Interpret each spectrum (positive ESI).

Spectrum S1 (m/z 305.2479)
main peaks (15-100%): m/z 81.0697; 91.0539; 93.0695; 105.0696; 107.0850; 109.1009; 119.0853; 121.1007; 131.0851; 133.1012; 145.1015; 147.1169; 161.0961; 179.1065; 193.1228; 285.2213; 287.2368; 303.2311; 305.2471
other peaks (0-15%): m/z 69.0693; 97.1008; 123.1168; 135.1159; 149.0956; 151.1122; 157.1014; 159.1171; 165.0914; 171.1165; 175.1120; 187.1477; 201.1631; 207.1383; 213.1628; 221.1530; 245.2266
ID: The ion is C20H33O2+. (p = 1.00). Retention 14.1 min.

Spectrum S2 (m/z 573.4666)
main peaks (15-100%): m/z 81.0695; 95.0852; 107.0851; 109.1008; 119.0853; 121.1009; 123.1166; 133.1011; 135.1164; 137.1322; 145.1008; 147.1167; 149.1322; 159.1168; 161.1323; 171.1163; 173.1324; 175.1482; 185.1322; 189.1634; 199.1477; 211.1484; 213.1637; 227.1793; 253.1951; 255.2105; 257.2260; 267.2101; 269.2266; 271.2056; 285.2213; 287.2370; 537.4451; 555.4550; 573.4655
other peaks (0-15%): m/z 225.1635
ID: Ion formula probably C40H61O2+. (p = 0.70). Retention 14.5 min.

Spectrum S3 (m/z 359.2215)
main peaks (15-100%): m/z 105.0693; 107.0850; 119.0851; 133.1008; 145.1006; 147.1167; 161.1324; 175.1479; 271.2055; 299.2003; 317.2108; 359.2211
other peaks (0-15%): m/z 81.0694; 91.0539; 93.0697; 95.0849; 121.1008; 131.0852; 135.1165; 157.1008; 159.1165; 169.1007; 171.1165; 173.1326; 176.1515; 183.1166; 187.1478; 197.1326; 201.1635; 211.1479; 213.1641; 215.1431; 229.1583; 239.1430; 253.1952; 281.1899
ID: Level 3: related to the [M+H-H2O]+ ion of 5-(4-acetyloxy-3-hydroxy-2,5,5,8a-tetramethyl-3,4,4a,6,7,8-hexahydronaphthalen-1-yl)-3-methylpentanoic acid, CC(=O)OC1C(O)C(C)=C(CCC(C)CC(=O)O)C2(C)CCCC(C)(C)C12, with -H4 (-4.0313 Da). That gives C22H31O4+. The scaffold is a hypothesis. Retention 14.4 min.

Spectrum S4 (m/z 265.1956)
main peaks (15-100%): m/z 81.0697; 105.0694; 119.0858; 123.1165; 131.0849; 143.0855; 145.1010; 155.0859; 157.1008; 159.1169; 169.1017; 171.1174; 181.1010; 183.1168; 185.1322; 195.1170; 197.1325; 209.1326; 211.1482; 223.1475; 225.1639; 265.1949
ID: The ion is C20H25+. (p = 1.00). Retention 14.3 min.

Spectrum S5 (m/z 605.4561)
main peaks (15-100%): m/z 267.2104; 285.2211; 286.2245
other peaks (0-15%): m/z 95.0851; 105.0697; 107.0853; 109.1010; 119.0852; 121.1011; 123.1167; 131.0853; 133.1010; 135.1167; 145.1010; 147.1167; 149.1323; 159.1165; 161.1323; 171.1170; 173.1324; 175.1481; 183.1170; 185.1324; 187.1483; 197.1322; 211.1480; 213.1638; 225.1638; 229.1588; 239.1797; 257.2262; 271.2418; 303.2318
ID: The ion is C40H61O4+. (p = 0.91). Retention 14.0 min.

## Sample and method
Species: Dictyota menstrualis
Mass spectrometer: impact II
Preparation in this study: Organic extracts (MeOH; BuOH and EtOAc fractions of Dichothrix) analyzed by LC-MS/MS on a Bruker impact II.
Title: Sea Urchin Feeding studies
Tags: cyanobacteria, algae, sea urchin, molassamide, dictyol B
